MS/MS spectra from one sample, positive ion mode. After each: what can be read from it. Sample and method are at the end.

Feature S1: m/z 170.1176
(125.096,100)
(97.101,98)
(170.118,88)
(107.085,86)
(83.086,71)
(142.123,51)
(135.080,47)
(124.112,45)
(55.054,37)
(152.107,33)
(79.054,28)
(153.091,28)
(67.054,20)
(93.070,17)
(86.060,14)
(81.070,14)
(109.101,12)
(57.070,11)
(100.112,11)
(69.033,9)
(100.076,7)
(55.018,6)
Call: Composition C9H16NO2+; not identified further. Confidence 1.00. Elutes at 224 s.

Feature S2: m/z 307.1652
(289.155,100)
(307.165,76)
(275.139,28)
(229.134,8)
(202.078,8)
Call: Likely formula C16H22N2O4 ([M+H]+, ion C16H23N2O4+). Confidence 0.88. Elutes at 224 s.

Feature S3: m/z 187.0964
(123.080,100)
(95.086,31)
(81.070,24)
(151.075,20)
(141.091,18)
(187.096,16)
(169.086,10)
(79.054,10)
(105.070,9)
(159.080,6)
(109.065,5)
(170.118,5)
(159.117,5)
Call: Likely formula C9H14O4 ([M+H]+, ion C9H15O4+). Confidence 0.95. Elutes at 225 s.
Ranked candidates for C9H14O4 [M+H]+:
  3-(7-oxooxepan-2-yl)propanoic acid, O=C(O)CCC1CCCCC(=O)O1: 0.06
  other: 0.94

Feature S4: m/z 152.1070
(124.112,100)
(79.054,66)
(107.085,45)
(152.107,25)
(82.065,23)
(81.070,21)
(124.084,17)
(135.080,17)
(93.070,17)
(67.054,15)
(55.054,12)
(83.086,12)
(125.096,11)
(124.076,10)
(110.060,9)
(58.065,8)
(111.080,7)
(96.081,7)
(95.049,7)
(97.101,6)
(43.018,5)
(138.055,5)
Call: Composition C9H14NO+; not identified further. Confidence 0.99. Elutes at 225 s.

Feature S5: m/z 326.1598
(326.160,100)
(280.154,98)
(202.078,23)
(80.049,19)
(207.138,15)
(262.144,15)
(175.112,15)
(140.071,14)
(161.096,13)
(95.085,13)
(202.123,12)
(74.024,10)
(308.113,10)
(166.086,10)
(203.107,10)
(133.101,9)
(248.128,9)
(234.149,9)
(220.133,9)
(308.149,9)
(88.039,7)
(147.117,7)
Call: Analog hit: 3-Pyrrolidineacetic acid, 2-carboxy-4-[(1Z,3E,5R)-5-carboxy-1-methyl-1,3-hexadien-1-yl]-, (2S,3S,4S)- | CC(=CC=CC(C)C(=O)O)C1CNC(C(=O)O)C1CC(=O)O | [M+H]+ | delta +14.0157 | +CH2. Ion C16H24NO6+, neutral C16H23NO6. Treat the relationship as a lead only. Elutes at 226 s.

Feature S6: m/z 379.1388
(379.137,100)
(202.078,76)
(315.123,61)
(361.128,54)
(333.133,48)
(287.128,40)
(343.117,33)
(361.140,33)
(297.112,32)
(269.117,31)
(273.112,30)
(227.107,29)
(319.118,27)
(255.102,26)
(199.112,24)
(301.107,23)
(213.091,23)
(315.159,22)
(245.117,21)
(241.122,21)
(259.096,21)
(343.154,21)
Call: Likely formula C19H22O8 ([M+H]+, ion C19H23O8+). Confidence 0.82. Elutes at 227 s.

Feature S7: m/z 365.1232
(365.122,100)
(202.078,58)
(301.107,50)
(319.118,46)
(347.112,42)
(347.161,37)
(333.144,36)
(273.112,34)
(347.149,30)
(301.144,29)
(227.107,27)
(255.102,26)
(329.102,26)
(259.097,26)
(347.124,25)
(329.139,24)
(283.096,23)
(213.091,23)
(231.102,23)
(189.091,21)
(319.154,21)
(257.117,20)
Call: Composition C18H21O8+; not identified further. Confidence 0.99. Elutes at 227 s.

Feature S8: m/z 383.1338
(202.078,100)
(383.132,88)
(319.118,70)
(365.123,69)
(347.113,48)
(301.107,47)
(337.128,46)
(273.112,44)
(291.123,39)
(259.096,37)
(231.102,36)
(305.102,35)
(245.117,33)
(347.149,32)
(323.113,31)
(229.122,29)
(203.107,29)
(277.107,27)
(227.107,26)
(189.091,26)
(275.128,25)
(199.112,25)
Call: Composition C18H23O9+; not identified further. Confidence 1.00. Elutes at 227 s.

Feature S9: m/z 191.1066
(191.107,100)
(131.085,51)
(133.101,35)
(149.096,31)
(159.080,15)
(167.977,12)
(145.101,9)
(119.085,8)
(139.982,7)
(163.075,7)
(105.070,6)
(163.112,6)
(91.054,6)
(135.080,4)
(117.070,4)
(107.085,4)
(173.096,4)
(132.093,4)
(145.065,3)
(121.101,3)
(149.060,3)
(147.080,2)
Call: Composition C12H15O2+; not identified further. Confidence 1.00. Elutes at 229 s.

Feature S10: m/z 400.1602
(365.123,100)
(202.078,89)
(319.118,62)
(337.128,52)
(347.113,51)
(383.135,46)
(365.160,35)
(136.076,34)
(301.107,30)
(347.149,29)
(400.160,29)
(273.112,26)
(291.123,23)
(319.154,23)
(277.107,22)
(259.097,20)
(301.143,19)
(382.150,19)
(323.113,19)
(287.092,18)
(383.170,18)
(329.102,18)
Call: Composition C18H26NO9+; not identified further. Confidence 1.00. Elutes at 229 s.

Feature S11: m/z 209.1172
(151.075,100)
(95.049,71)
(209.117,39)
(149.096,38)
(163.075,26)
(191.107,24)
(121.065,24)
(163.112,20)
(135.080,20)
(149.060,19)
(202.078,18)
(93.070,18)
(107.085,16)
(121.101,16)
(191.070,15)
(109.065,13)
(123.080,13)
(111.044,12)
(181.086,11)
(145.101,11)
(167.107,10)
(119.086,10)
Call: Composition C12H17O3+; not identified further. Confidence 0.99. Elutes at 230 s.

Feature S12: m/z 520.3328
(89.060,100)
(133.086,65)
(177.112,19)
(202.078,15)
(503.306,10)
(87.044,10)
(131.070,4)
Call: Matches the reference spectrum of undecaethylene glycol. Formula C22H46O12, ion [M+NH4]+, structure C(COCCOCCOCCOCCOCCOCCOCCOCCOCCO)OCCO. Compound class: Organic oxygen compounds / Organooxygen compounds. Elutes at 230 s.

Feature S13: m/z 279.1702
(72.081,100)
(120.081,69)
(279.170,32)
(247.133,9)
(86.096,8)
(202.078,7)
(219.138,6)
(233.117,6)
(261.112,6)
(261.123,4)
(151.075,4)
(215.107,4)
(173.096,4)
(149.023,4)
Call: Likely formula C15H22N2O3 ([M+H]+, ion C15H23N2O3+). Likely class: Carboxylic acids and derivatives. Confidence 0.92. Elutes at 231 s.

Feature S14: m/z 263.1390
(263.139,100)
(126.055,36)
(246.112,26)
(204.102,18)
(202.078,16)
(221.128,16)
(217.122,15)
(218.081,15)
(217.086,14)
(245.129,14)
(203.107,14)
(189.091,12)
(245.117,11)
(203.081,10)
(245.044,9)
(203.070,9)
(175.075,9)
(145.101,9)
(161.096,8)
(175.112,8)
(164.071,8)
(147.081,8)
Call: Best ion formula, uncertain: C14H19N2O3+. May be an in-source fragment. Confidence 0.72. Elutes at 231 s.

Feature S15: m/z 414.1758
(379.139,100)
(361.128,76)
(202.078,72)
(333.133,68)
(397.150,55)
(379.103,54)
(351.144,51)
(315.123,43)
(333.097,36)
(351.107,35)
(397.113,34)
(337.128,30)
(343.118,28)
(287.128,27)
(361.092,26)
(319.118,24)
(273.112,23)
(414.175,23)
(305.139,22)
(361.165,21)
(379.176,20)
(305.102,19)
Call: Composition C19H28NO9+; not identified further. Confidence 0.99. Elutes at 233 s.

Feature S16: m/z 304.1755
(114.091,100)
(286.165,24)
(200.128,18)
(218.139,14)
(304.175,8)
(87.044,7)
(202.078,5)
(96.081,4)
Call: Likely formula C14H25NO6 ([M+H]+, ion C14H26NO6+). Likely class: Fatty Acyls. Confidence 0.99. Elutes at 233 s.

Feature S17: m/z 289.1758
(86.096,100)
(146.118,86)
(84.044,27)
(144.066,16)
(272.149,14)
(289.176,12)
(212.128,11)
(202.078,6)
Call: Likely formula C13H24N2O5 ([M+H]+, ion C13H25N2O5+). Likely class: Carboxylic acids and derivatives. Confidence 1.00. Elutes at 235 s.
Ranked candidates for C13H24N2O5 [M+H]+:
  COC(=O)C(N)CCC(=O)NC(CC(C)C)C(=O)OC (in silico): 0.13
  other: 0.87

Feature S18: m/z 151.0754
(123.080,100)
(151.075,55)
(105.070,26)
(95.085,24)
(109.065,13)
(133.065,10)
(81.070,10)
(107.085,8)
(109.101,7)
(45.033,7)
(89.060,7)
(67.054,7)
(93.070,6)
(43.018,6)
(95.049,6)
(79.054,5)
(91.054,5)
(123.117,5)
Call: Composition C9H11O2+; not identified further. Confidence 1.00. Elutes at 236 s.

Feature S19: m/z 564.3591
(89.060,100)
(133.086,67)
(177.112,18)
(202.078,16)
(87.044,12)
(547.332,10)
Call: Formula C24H50O13, ion [M+NH4]+. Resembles dodecaethylene glycol (OCCOCCOCCOCCOCCOCCOCCOCCOCCOCCOCCOCCO) but not peak for peak; possibly an isomer. Elutes at 240 s.

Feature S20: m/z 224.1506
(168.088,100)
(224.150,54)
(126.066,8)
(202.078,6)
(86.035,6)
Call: Likely formula C10H17N5O ([M+H]+, ion C10H18N5O+). Likely class: Triazines. Confidence 0.97. Elutes at 240 s.
Ranked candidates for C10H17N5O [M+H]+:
  CC(C)(C)Nc1nc(NC2CC2)nc(=O)[nH]1: 0.49
  C=CCOc1nc(N)nc(NC(C)(C)C)n1 (in silico): 0.04
  other: 0.47

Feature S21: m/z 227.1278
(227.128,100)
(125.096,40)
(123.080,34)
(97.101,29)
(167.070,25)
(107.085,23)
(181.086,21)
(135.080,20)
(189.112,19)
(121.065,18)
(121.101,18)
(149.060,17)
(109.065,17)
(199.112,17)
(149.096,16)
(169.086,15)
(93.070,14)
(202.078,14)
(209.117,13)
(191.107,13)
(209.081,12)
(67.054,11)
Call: Composition C12H19O4+; not identified further. Confidence 1.00. Elutes at 243 s.

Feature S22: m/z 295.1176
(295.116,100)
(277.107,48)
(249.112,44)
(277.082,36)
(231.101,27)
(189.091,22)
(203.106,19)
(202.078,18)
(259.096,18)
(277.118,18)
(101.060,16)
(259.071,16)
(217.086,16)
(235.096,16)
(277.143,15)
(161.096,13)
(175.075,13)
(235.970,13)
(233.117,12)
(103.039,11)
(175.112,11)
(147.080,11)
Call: Likely formula C15H18O6 ([M+H]+, ion C15H19O6+). Confidence 0.93. Elutes at 244 s.

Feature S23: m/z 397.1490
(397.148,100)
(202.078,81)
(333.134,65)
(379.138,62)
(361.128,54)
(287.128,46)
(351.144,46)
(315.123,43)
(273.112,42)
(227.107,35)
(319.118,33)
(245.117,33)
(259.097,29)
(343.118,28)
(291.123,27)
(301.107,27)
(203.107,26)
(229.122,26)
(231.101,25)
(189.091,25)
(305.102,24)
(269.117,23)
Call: Likely formula C19H24O9 ([M+H]+, ion C19H25O9+). Confidence 0.93. Elutes at 245 s.

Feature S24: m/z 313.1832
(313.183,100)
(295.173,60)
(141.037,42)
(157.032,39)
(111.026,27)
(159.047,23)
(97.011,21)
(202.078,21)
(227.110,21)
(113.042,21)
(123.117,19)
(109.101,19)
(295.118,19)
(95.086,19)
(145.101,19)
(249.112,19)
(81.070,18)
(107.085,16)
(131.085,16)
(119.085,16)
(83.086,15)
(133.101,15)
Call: Level 4: C17H29O3S+. Elutes at 245 s.

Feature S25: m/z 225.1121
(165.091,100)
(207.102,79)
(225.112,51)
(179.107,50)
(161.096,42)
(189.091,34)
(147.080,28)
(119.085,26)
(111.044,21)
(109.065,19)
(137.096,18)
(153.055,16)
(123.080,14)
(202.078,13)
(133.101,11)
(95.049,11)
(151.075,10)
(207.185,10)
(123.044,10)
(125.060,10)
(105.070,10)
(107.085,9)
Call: Composition C12H17O4+; not identified further. Confidence 1.00. Elutes at 245 s.

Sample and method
Mass spectrometer: Orbitrap Exploris 120
Preparation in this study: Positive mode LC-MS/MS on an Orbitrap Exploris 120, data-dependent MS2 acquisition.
Sample: material: algal extract mixed with marine dissolved organic matter; method: positive mode, MS2, Orbitrap Exploris 120
Project: DOM Interlab LCMS Study - Lab 19
MassIVE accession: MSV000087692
